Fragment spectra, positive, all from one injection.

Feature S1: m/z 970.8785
88.1131, 0.007
573.4915, 0.011
587.5057, 0.010
599.5029, 0.166 <C39H67O4+>
601.5170, 0.073 <C39H69O4+>
657.5801, 0.009
671.5966, 0.093 <C44H79O4+>
673.6122, 0.343 <C44H81O4+>
675.6339, 0.019 <C44H83O4+>
685.6146, 0.014 <C45H81O4+>
699.6301, 0.011
912.8092, 0.009
935.8418, 0.011
953.8527, 0.117 <C62H113O6+ (loss of NH3)>
970.8779, 1.000 <C62H116NO6+ precursor>
-> [M+NH4]+ of TG 59:4, C62H112O6 (rule-based lipid annotation). RT 11.0 min.

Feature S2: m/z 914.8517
184.0723, 0.025
565.5566, 0.039
575.5124, 0.021
591.5667, 0.022
599.5016, 0.151
601.5197, 0.155 <C39H69O4+>
603.5333, 0.029
615.5612, 0.236 <C40H73NO3+•>
617.5859, 1.000 <C41H77O3+>
619.6011, 0.185 <C41H79O3+>
629.5421, 0.024
631.5668, 0.044 <C41H75O4+>
641.5851, 0.065 <C43H77O3+>
643.5988, 0.059
897.8200, 0.456
911.8666, 0.021
-> Ion formula C59H112NO5+; adduct and structure open. Class: Glycerolipids. Confidence 0.93. RT 11.0 min.

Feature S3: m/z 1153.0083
261.2220, 0.019 <C18H29O+>
339.2912, 0.008
549.4839, 0.007
571.4704, 0.024
573.4877, 0.054
575.5005, 0.065
577.5220, 0.036
597.4841, 0.063
599.5024, 0.142
601.5140, 0.079
603.5363, 0.042
835.7155, 0.018 <C55H95O5+>
837.7328, 0.018 <C55H97O5+>
853.7277, 0.295 <C55H97O6+>
855.7426, 0.205 <C55H99O6+>
857.7490, 0.007
863.7469, 0.011
879.7427, 0.297 <C57H99O6+>
881.7582, 0.167 <C57H101O6+>
985.7578, 0.020
1057.7484, 0.013
1087.8169, 0.008
1117.8470, 0.008
1135.8940, 0.007
1135.9738, 0.013
1136.0095, 0.008
1149.3193, 0.007
1153.0089, 1.000 <C73H134NO8+ precursor>
-> Ion C73H134NO8+, likely [M+NH4]+ of C73H130O8; structure open. Class: Glycerolipids. Confidence 0.98. RT 11.0 min.

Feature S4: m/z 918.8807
88.1132, 0.020
575.5031, 0.115
577.5148, 0.022
591.5709, 0.041 <C39H75O3+>
603.5352, 0.099
617.5869, 0.069
619.6003, 0.715 <C41H79O3+>
621.6163, 0.589 <C41H81O3+>
645.6169, 0.405 <C43H81O3+>
647.6317, 0.179
901.8544, 0.111
918.8769, 1.000 <C59H116NO5+ precursor>
-> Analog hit: TG 56:2 | [M+NH4]+ | delta -13.9793 | +H2 -O. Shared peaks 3, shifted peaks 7. Ion C59H116NO5+, neutral C59H112O5. Probably a carbonyl reduced to CH2; the site is not known. Treat the relationship as a lead only. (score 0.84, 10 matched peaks). RT 11.5 min.

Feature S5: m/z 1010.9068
597.4854, 0.011 <C39H65O4+>
599.5031, 0.080 <C39H67O4+>
601.5185, 0.010 <C39H69O4+>
603.5351, 0.011 <C39H71O4+>
627.5319, 0.016 <C41H71O4+>
633.5825, 0.007
647.6018, 0.017
649.6135, 0.010 <C42H81O4+>
653.5339, 0.011
661.5930, 0.011
661.6213, 0.007
663.6132, 0.013 <C46H79O2+>
664.6317, 0.009
665.6476, 0.008 <C43H85O4+>
687.6270, 0.019 <C45H83O4+>
689.6436, 0.010 <C45H85O4+>
709.6035, 0.011
711.6309, 0.052 <C47H83O4+>
713.6423, 0.181 <C47H85O4+>
715.6514, 0.039 <C46H85NO4+•>
737.6270, 0.008
737.6508, 0.008 <C49H85O4+>
925.8251, 0.014 <C60H109O6+ (loss of C5H11N)>
952.8591, 0.010
975.8894, 0.009
993.8841, 0.132 <C65H117O6+ (loss of NH3)>
1007.6914, 0.015
1010.9109, 1.000 <C65H120NO6+ precursor>
-> Ion formula C65H120NO6+; adduct and structure open. Class: Glycerolipids. Confidence 0.99. RT 11.2 min.

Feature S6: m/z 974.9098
575.5021, 0.113 <C37H67O4+>
589.5167, 0.025 <C38H69O4+>
603.5319, 0.169 <C39H71O4+>
617.5483, 0.009
673.6105, 0.033 <C44H81O4+>
675.6263, 0.327 <C44H83O4+>
677.6422, 0.108 <C44H85O4+>
687.6176, 0.012
689.6447, 0.020 <C45H85O4+>
701.6418, 0.099 <C46H85O4+>
703.6537, 0.071 <C45H85NO4+•>
873.7105, 0.018
957.8888, 0.015 <C62H117O6+ (loss of NH3)>
974.9084, 1.000 <C62H120NO6+ precursor>
-> Ion formula C62H120NO6+; adduct and structure open. Class: Glycerolipids. Confidence 1.00. RT 11.4 min.

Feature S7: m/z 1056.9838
547.4725, 0.036
561.4901, 0.008
575.5040, 0.112
601.5177, 0.020 <C39H69O4+>
603.5349, 0.013 <C39H71O4+>
757.7075, 0.093 <C50H93O4+>
759.7241, 0.116 <C50H95O4+>
771.7227, 0.007 <C51H95O4+>
783.7230, 0.090 <C52H95O4+>
785.7372, 0.097 <C52H97O4+>
797.7476, 0.006
811.7516, 0.013 <C54H99O4+>
1039.9631, 0.030 <C68H127O6+ (loss of NH3)>
1053.6074, 0.005
1056.9884, 1.000 <C68H130NO6+ precursor>
-> Ion formula probably C68H130NO6+. RT 12.0 min.

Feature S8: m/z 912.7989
263.2363, 0.006
337.2728, 0.006
589.5219, 0.012 <C38H69O4+>
597.4917, 0.012 <C39H65O4+>
599.5042, 0.167 <C39H67O4+>
601.5164, 0.046 <C39H69O4+>
603.5283, 0.012
613.5189, 0.079 <C40H69O4+>
615.5365, 0.257 <C40H71O4+>
617.5510, 0.054 <C40H73O4+>
625.5157, 0.009
627.5273, 0.014
629.5527, 0.006
783.6542, 0.008
877.7478, 0.013
895.7723, 0.155 <C58H103O6+ (loss of NH3)>
912.8005, 1.000 <C58H106NO6+ precursor>
-> Lipid: TG 55:5 (C58H102O6, [M+NH4]+). RT 10.3 min.

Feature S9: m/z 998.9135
263.2395, 0.007
599.5040, 0.189 <C39H67O4+>
601.5141, 0.025
699.6266, 0.042 <C46H83O4+>
701.6422, 0.320 <C46H85O4+>
703.6584, 0.027 <C46H87O4+>
963.8799, 0.012
981.8857, 0.109 <C64H117O6+ (loss of NH3)>
998.9110, 1.000 <C64H120NO6+ precursor>
-> [M+NH4]+ of TG 61:4, C64H116O6 (rule-based lipid annotation). RT 11.2 min.

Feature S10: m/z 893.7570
59.0638, 0.066
60.0824, 0.029
549.4728, 0.019
551.5046, 0.189
552.5063, 0.017
575.5029, 0.030
577.5212, 0.462
578.5217, 0.039
579.5298, 0.021 <C35H72NaO4+>
589.5112, 0.037
591.5446, 0.027 <C40H72NaO+>
592.5498, 0.029
593.5287, 0.035
594.5405, 0.045
595.5427, 0.020
601.5093, 0.034
603.5358, 0.040
604.5328, 0.029
605.5463, 0.035 <C37H74NaO4+>
611.4965, 0.024
615.5525, 0.022 <C42H72NaO+>
619.5568, 0.022
620.5488, 0.018
622.5777, 0.018
833.7606, 0.114
833.7832, 0.035
890.9121, 0.016
893.7525, 1.000 <C56H102NaO6+ precursor>
-> Ion formula probably C56H102NaO6+. RT 10.5 min.

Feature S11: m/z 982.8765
184.0743, 0.008
597.4875, 0.055 <C39H65O4+>
599.4989, 0.092
601.5186, 0.013 <C39H69O4+>
625.5165, 0.006
633.5775, 0.010
653.5383, 0.005
655.5588, 0.007
659.5966, 0.016 <C43H79O4+>
661.6207, 0.006
681.5788, 0.009 <C45H77O4+>
683.5952, 0.043 <C45H79O4+>
685.6120, 0.182 <C45H81O4+>
687.6221, 0.091 <C44H81NO4+•>
709.6021, 0.005
709.6267, 0.007
947.8215, 0.007
965.7266, 0.012
965.8453, 0.142
982.8773, 1.000 <C63H116NO6+ precursor>
-> Ion formula C63H116NO6+; adduct and structure open. Class: Glycerolipids. Confidence 0.99. RT 11.0 min.

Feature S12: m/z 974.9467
591.5704, 0.123 <C39H75O3+>
605.5447, 0.020
619.6008, 0.228 <C41H79O3+>
647.6304, 0.955 <C43H83O3+>
659.5971, 0.082
673.6497, 0.065 <C45H85O3+>
675.6649, 0.330 <C45H87O3+>
687.6298, 0.056
701.6828, 0.088 <C47H89O3+>
715.6645, 0.025
872.7158, 0.020
873.7121, 0.184
887.7386, 0.042
892.6783, 0.035
957.9260, 0.138 <C63H121O5+ (loss of NH3)>
974.9439, 1.000 <C63H124NO5+ precursor>
-> Ion formula probably C63H124NO5+. RT 12.0 min.

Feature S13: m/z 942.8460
599.5017, 0.126 <C39H67O4+>
601.5154, 0.046
615.5302, 0.035
617.5516, 0.019 <C40H73O4+>
619.5662, 0.012 <C40H75O4+>
627.5318, 0.018 <C41H71O4+>
629.5500, 0.049 <C41H73O4+>
631.5632, 0.007
643.5639, 0.085 <C42H75O4+>
645.5804, 0.259 <C42H77O4+>
647.5980, 0.026 <C42H79O4+>
671.6072, 0.011
907.8184, 0.008
925.8148, 0.096
935.7971, 0.011
939.8406, 0.007
942.8442, 1.000 <C60H112NO6+ precursor>
-> Ion formula C60H112NO6+; adduct and structure open. Class: Glycerolipids. Confidence 0.99. RT 10.8 min.

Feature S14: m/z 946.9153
88.1137, 0.024
577.5190, 0.068 <C37H69O4+>
603.5331, 0.068
619.6015, 0.431 <C41H79O3+>
645.6150, 0.028
647.6329, 1.000 <C43H83O3+>
649.6481, 0.052 <C43H85O3+>
659.5958, 0.049
673.6485, 0.365 <C45H85O3+>
675.6647, 0.049 <C45H87O3+>
929.8926, 0.146 <C61H117O5+ (loss of NH3)>
946.9108, 0.954 <C61H120NO5+ precursor>
-> Ion C61H120NO5+, likely [M+NH4]+ of C61H116O5; structure open. Class: Glycerolipids. Confidence 0.99. RT 11.7 min.

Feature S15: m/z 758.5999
184.0735, 1.000 <C5H15NO4P+>
322.3409, 0.073
339.2905, 0.931 <C21H39O3+>
364.2567, 0.060
367.3191, 0.237 <C23H43O3+>
369.3357, 0.106 <C23H45O3+>
392.2949, 0.167
395.3557, 0.124
420.3252, 0.661 <C22H47NO4P+>
617.5908, 0.120 <C41H77O3+>
740.5928, 0.112 <C43H83NO6P+ (loss of H2O)>
-> Ion C43H85NO7P+, likely [M+H]+ of C43H84NO7P; structure open. Class: Glycerophospholipids. Confidence 0.95. RT 11.4 min.

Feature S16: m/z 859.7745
184.0737, 0.071 <C9H12O4+•>
561.5230, 0.013
562.5311, 0.027
575.5018, 0.042 <C37H67O4+>
577.5163, 0.491 <C37H69O4+>
579.5335, 0.042 <C37H71O4+>
603.5341, 0.287 <C39H71O4+>
605.5533, 0.018
841.7631, 0.029 <C55H101O5+ (loss of H2O)>
842.7639, 0.022
859.7702, 1.000 <C55H103O6+ precursor>
-> Ion C55H103O6+, likely [M+H]+ of C55H102O6; structure open. Class: Glycerolipids. Confidence 0.97. RT 10.6 min.

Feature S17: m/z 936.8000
80.0517, 0.023
102.1275, 0.102
103.1308, 0.031
104.0745, 0.007
104.1342, 0.018
173.1387, 0.007
197.1275, 0.007
257.1834, 0.008
311.2409, 0.032
591.5333, 0.119 <C38H71O4+>
598.5029, 0.017 <C35H68NO6+>
603.5428, 0.036
617.5453, 0.019
637.5157, 0.075
637.5419, 0.013 <C39H73O6+>
649.5054, 0.015
649.5282, 0.022
651.5363, 0.009
663.5266, 0.009
854.7219, 0.247 <C54H96NO6+ (loss of C6H10)>
919.7725, 0.083 <C60H103O6+ (loss of NH3)>
936.8082, 1.000 <C60H106NO6+ precursor>
-> Ion formula C60H106NO6+; adduct and structure open. Class: Glycerolipids. Confidence 0.99. RT 10.3 min.

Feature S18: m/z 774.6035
125.0001, 0.006
184.0734, 0.144 <C5H15NO4P+>
185.0732, 0.007
338.3060, 0.023 <C21H40NO2+>
339.2917, 0.073 <C21H39O3+>
385.2730, 0.032
390.2729, 0.010
390.2935, 0.010
419.2559, 0.007
436.2708, 0.007
589.5472, 0.024
612.5762, 0.009
633.5119, 0.013
633.5750, 0.030
659.6021, 0.224
714.5851, 0.007
716.5654, 0.009 <C40H79NO7P+ (loss of C3H6O)>
731.4987, 0.011
756.5536, 0.011
757.5681, 0.007
772.1430, 0.007
774.6013, 1.000 <C43H85NO8P+ precursor>
-> Level 3: PC 35:1 | C43H84NO8P | [M+H]+. RT 11.3 min.

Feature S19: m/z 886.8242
184.0738, 0.254 <C9H12O4+•>
561.5201, 0.023
563.5333, 0.036
587.5406, 0.595 <C39H71O3+>
589.5544, 1.000 <C39H73O3+>
591.5639, 0.036
599.4980, 0.057
601.5162, 0.225 <C39H69O4+>
603.5315, 0.051
615.5700, 0.025
627.5306, 0.020
869.7913, 0.304 <C57H105O5+ (loss of NH3)>
883.7681, 0.031
-> Ion C57H108NO5+, likely [M+NH4]+ of C57H104O5; structure open. Class: Glycerolipids. Confidence 0.91. RT 10.8 min.

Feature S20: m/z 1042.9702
547.4712, 0.045
573.4896, 0.008
575.5021, 0.089 <C37H67O4+>
601.5174, 0.041 <C39H69O4+>
603.5339, 0.019 <C39H71O4+>
629.5487, 0.011 <C41H73O4+>
657.5779, 0.007
715.6594, 0.010 <C47H87O4+>
743.6887, 0.129 <C49H91O4+>
745.7061, 0.141 <C49H93O4+>
769.7031, 0.085 <C51H93O4+>
771.7185, 0.115
797.7354, 0.024 <C53H97O4+>
799.7526, 0.007 <C53H99O4+>
1025.9458, 0.038 <C67H125O6+ (loss of NH3)>
1039.6328, 0.006
1042.9717, 1.000 <C67H128NO6+ precursor>
-> Ion formula probably C67H128NO6+. RT 11.9 min.

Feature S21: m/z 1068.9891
545.4517, 0.006
573.4850, 0.103
599.5033, 0.017 <C39H67O4+>
601.5182, 0.047 <C39H69O4+>
769.7053, 0.063 <C51H93O4+>
771.7211, 0.182 <C51H95O4+>
773.7363, 0.009 <C51H97O4+>
795.7203, 0.010 <C53H95O4+>
797.7358, 0.129 <C53H97O4+>
825.7647, 0.007
1033.9456, 0.006
1051.9623, 0.058 <C69H127O6+ (loss of NH3)>
1068.9873, 1.000 <C69H130NO6+ precursor>
-> Ion C69H130NO6+, likely [M+NH4]+ of C69H126O6; structure open. Class: Glycerolipids. Confidence 0.97. RT 11.9 min.

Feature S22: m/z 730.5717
294.3163, 0.038 <C20H40N+>
339.2905, 0.815 <C21H39O3+>
392.2936, 0.471
589.5555, 0.020
712.5645, 0.038 <C41H79NO6P+ (loss of H2O)>
730.5743, 1.000 <C41H81NO7P+ precursor>
-> Ion formula C41H81NO7P+; adduct and structure open. Class: Glycerophospholipids. Confidence 1.00. RT 11.1 min.

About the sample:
Organism: Mus musculus
Study design: Lipidomics of plasma, kidney, sciatic nerve and retina from control (db/m) and diabetic (db/db) mice. The study compares diabetic with control animals within each tissue to look at microvascular complications.
Material: sciatic nerve
Health: control
Enos background: +/+
Genotype: db/m
Data set: Metabolomics Workbench ST000672 - GNPS - Diabetic Microvascular Plasma/Tissue Comparison (part II)
